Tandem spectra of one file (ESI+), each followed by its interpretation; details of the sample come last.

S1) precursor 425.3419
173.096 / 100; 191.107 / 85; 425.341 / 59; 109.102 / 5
Ion formula C29H45O2+; adduct and structure open. Likely class: Steroids and steroid derivatives. Estimated probability 0.94. tR 16.8 min.
Fragment ions: 109.102: C8H13+ | 173.096: C12H13O+ | 191.107: C12H15O2+ | 425.341: C29H45O2+ (precursor)
Candidates for C29H44O2 [M+H]+, with the chance of each: CCC(C)=CCCC(C)=CCCC(C)=CCCC1(C)CCc2cc(O)c(C)c(C)c2O1 0.12 | CCc1c(O)cc(C)c2c1CCC(C)(CCC=C(C)CCC=C(C)CCC=C(C)C)O2 0.04 | none of these 0.84

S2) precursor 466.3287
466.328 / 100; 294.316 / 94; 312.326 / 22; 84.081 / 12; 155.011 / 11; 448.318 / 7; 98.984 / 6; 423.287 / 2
C23H49NO6P+; most likely C23H48NO6P as [M+H]+. No structure assigned. Likely class: Glycerophospholipids. Estimated probability 0.95. tR 14.7 min.
Fragment ions: 84.081: C5H10N+ | 98.984: H4O4P+ | 155.011: C3H8O5P+ | 294.316: C20H40N+ (loss of C3H9O6P) | 312.326: C20H42NO+ (loss of C3H7O5P) | 448.318: C23H47NO5P+ (loss of H2O) | 466.328: C23H49NO6P+ (precursor)

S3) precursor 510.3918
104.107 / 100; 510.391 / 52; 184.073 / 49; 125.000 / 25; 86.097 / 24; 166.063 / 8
[M+H]+ of LPC O-18:0, C26H56NO6P; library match, given at the level the spectrum supports. Branching and the place of the chain on the backbone are not determined. Belongs to ether lysophosphatidylcholine. tR 14.8 min.
Fragment ions: 86.097: C5H12N+ | 104.107: C5H14NO+ | 125.000: C2H6O4P+ | 166.063: C5H13NO3P+ | 510.391: C26H57NO6P+ (precursor)

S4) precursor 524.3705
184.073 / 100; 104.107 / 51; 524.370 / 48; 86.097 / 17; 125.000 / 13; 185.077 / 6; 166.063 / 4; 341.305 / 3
Level 3: LPC 18:0 | C26H54NO7P | [M+H]+. Branching and the place of the chain on the backbone are not determined. tR 14.1 min.
Fragment ions: 86.097: C5H12N+ | 104.107: C5H14NO+ | 125.000: C2H6O4P+ | 166.063: C5H13NO3P+ | 524.370: C26H55NO7P+ (precursor)

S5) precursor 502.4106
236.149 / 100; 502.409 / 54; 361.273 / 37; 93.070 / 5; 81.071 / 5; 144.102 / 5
lyso-DGTS or lyso-DGTA betaine lipid; LDGTS 18:0; C28H55NO6; [M+H]+. tR 15.1 min.
Fragment ions: 81.071: C6H9+ | 93.070: C7H9+ | 144.102: C7H14NO2+ | 236.149: C10H22NO5+ | 502.409: C28H56NO6+ (precursor)

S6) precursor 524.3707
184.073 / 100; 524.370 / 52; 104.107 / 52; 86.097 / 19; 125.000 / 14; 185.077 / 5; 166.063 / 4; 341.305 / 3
Fragments are those of a lysophosphatidylcholine. Mass fits LPC 18:0, C26H54NO7P, as [M+H]+. Branching and the place of the chain on the backbone are not determined. tR 14.1 min.
Fragment ions: 86.097: C5H12N+ | 104.107: C5H14NO+ | 125.000: C2H6O4P+ | 166.063: C5H13NO3P+ | 524.370: C26H55NO7P+ (precursor)

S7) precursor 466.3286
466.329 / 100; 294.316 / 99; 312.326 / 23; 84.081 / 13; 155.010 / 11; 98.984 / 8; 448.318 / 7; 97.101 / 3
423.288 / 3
C23H49NO6P+; most likely C23H48NO6P as [M+H]+. No structure assigned. Likely class: Glycerophospholipids. Estimated probability 0.95. tR 14.4 min.
Fragment ions: 84.081: C5H10N+ | 98.984: H4O4P+ | 155.010: C3H8O5P+ | 294.316: C20H40N+ (loss of C3H9O6P) | 312.326: C20H42NO+ (loss of C3H7O5P) | 448.318: C23H47NO5P+ (loss of H2O) | 466.329: C23H49NO6P+ (precursor)

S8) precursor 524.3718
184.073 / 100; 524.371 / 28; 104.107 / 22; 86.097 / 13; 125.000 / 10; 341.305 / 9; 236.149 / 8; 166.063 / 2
Level 3: LPC 18:0 | C26H54NO7P | [M+H]+. Branching and the place of the chain on the backbone are not determined. tR 13.9 min.
Fragment ions: 86.097: C5H12N+ | 104.107: C5H14NO+ | 125.000: C2H6O4P+ | 341.305: C21H41O3+ (loss of C5H14NO4P) | 524.371: C26H55NO7P+ (precursor)

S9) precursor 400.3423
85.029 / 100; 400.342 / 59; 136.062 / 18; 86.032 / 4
Ion formula C23H46NO4+; adduct and structure open. Likely class: Fatty Acyls. Estimated probability 1.00. tR 14.8 min.
Fragment ions: 85.029: C4H5O2+ | 400.342: C23H46NO4+ (precursor)

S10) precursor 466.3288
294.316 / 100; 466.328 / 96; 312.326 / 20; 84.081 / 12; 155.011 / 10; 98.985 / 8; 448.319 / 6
C23H49NO6P+; most likely C23H48NO6P as [M+H]+. No structure assigned. Likely class: Glycerophospholipids. Estimated probability 0.94. tR 14.7 min.
Fragment ions: 84.081: C5H10N+ | 98.985: H4O4P+ | 155.011: C3H8O5P+ | 294.316: C20H40N+ (loss of C3H9O6P) | 312.326: C20H42NO+ (loss of C3H7O5P) | 448.319: C23H47NO5P+ (loss of H2O) | 466.328: C23H49NO6P+ (precursor)

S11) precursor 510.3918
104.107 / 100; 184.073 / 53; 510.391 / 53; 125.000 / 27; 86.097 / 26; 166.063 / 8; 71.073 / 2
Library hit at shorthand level: LPC O-18:0 | C26H56NO6P | [M+H]+. (ether lysophosphatidylcholine). tR 14.8 min.
Fragment ions: 86.097: C5H12N+ | 104.107: C5H14NO+ | 125.000: C2H6O4P+ | 166.063: C5H13NO3P+ | 510.391: C26H57NO6P+ (precursor)

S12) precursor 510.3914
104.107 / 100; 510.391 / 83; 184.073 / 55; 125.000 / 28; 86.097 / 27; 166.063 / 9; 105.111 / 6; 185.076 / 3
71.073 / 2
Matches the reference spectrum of LPC O-18:0: C26H56NO6P, ion [M+H]+. The spectrum gives chain length, not branching or attachment site. Compound class: ether lysophosphatidylcholine. tR 14.5 min.
Fragment ions: 86.097: C5H12N+ | 104.107: C5H14NO+ | 125.000: C2H6O4P+ | 166.063: C5H13NO3P+ | 510.391: C26H57NO6P+ (precursor)

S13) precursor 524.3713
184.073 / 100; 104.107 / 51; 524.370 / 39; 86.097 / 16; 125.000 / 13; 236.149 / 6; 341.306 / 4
Level 3: LPC 18:0 | C26H54NO7P | [M+H]+. Branching and the place of the chain on the backbone are not determined. tR 14.3 min.
Fragment ions: 86.097: C5H12N+ | 104.107: C5H14NO+ | 125.000: C2H6O4P+ | 524.370: C26H55NO7P+ (precursor)

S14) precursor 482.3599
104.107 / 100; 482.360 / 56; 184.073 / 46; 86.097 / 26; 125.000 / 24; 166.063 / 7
[M+H]+ of LPC O-16:0, C24H52NO6P; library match, given at the level the spectrum supports. The spectrum gives chain length, not branching or attachment site. Class: ether lysophosphatidylcholine. tR 13.4 min.
Fragment ions: 86.097: C5H12N+ | 104.107: C5H14NO+ | 125.000: C2H6O4P+ | 166.063: C5H13NO3P+ | 482.360: C24H53NO6P+ (precursor)

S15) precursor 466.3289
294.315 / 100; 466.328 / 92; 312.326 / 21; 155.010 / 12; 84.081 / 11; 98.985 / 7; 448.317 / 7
C23H49NO6P+; most likely C23H48NO6P as [M+H]+. No structure assigned. Likely class: Glycerophospholipids. Estimated probability 0.95. tR 14.7 min.
Fragment ions: 84.081: C5H10N+ | 98.985: H4O4P+ | 155.010: C3H8O5P+ | 294.315: C20H40N+ (loss of C3H9O6P) | 312.326: C20H42NO+ (loss of C3H7O5P) | 448.317: C23H47NO5P+ (loss of H2O) | 466.328: C23H49NO6P+ (precursor)

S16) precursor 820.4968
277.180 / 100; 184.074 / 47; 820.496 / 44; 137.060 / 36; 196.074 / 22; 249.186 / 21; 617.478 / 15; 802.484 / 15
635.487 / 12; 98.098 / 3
Not annotated. tR 16.4 min.

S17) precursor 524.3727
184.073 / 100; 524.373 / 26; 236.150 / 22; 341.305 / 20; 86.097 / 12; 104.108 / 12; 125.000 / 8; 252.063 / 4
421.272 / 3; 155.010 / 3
Lipid: LPC 18:0 (C26H54NO7P, [M+H]+). tR 13.8 min.
Fragment ions: 86.097: C5H12N+ | 104.108: C5H14NO+ | 125.000: C2H6O4P+ | 341.305: C21H41O3+ (loss of C5H14NO4P) | 524.373: C26H55NO7P+ (precursor)

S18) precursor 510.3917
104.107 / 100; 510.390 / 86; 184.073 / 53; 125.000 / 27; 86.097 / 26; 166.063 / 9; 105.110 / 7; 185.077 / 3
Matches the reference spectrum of LPC O-18:0: C26H56NO6P, ion [M+H]+. (ether lysophosphatidylcholine). tR 14.5 min.
Fragment ions: 86.097: C5H12N+ | 104.107: C5H14NO+ | 125.000: C2H6O4P+ | 166.063: C5H13NO3P+ | 510.390: C26H57NO6P+ (precursor)

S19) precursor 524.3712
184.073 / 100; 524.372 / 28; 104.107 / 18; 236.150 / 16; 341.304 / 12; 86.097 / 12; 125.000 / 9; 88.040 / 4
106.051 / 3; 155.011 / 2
lysophosphatidylcholine; LPC 18:0; C26H54NO7P; [M+H]+. tR 13.9 min.
Fragment ions: 86.097: C5H12N+ | 88.040: C3H6NO2+ | 104.107: C5H14NO+ | 125.000: C2H6O4P+ | 341.304: C21H41O3+ (loss of C5H14NO4P) | 524.372: C26H55NO7P+ (precursor)

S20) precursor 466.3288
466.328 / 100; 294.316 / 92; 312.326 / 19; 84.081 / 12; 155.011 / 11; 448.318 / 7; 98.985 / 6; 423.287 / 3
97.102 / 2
C23H49NO6P+; most likely C23H48NO6P as [M+H]+. No structure assigned. Likely class: Glycerophospholipids. Estimated probability 0.95. tR 14.5 min.
Fragment ions: 84.081: C5H10N+ | 98.985: H4O4P+ | 155.011: C3H8O5P+ | 294.316: C20H40N+ (loss of C3H9O6P) | 312.326: C20H42NO+ (loss of C3H7O5P) | 448.318: C23H47NO5P+ (loss of H2O) | 466.328: C23H49NO6P+ (precursor)

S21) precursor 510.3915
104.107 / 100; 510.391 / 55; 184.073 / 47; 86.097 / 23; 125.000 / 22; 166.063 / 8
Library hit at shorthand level: LPC O-18:0 | C26H56NO6P | [M+H]+. Branching and the place of the chain on the backbone are not determined. Belongs to ether lysophosphatidylcholine. tR 14.8 min.
Fragment ions: 86.097: C5H12N+ | 104.107: C5H14NO+ | 125.000: C2H6O4P+ | 166.063: C5H13NO3P+ | 510.391: C26H57NO6P+ (precursor)

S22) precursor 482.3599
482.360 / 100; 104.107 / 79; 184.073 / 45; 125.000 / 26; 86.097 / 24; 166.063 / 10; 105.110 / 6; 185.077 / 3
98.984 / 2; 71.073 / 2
Lipid LPC O-16:0 (C24H52NO6P, [M+H]+), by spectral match. Branching and the place of the chain on the backbone are not determined. Compound class: ether lysophosphatidylcholine. tR 13.1 min.
Fragment ions: 86.097: C5H12N+ | 98.984: H4O4P+ | 104.107: C5H14NO+ | 125.000: C2H6O4P+ | 166.063: C5H13NO3P+ | 482.360: C24H53NO6P+ (precursor)

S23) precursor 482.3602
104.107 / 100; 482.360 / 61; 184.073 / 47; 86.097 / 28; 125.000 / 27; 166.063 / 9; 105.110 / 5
LPC O-16:0, C24H52NO6P, [M+H]+ (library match). Branching and the place of the chain on the backbone are not determined. Belongs to ether lysophosphatidylcholine. tR 13.4 min.
Fragment ions: 86.097: C5H12N+ | 104.107: C5H14NO+ | 125.000: C2H6O4P+ | 166.063: C5H13NO3P+ | 482.360: C24H53NO6P+ (precursor)

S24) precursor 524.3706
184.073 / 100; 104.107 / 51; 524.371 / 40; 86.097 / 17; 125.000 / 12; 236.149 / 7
lysophosphatidylcholine; LPC 18:0; C26H54NO7P; [M+H]+. Branching and the place of the chain on the backbone are not determined. tR 14.4 min.
Fragment ions: 86.097: C5H12N+ | 104.107: C5H14NO+ | 125.000: C2H6O4P+ | 524.371: C26H55NO7P+ (precursor)

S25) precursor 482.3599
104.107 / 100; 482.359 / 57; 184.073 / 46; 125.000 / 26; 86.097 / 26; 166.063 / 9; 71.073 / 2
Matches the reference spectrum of LPC O-16:0: C24H52NO6P, ion [M+H]+. The spectrum gives chain length, not branching or attachment site. Class: ether lysophosphatidylcholine. tR 13.4 min.
Fragment ions: 86.097: C5H12N+ | 104.107: C5H14NO+ | 125.000: C2H6O4P+ | 166.063: C5H13NO3P+ | 482.359: C24H53NO6P+ (precursor)

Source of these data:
Source: Orbicella faveolata
Mass spectrometer: impact II
Preparation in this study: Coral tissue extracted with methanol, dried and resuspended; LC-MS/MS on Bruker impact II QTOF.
Treatment: amoxicillin and epoxy
Time: Summer
Setting: ECA
Material: coral tissue extract
Data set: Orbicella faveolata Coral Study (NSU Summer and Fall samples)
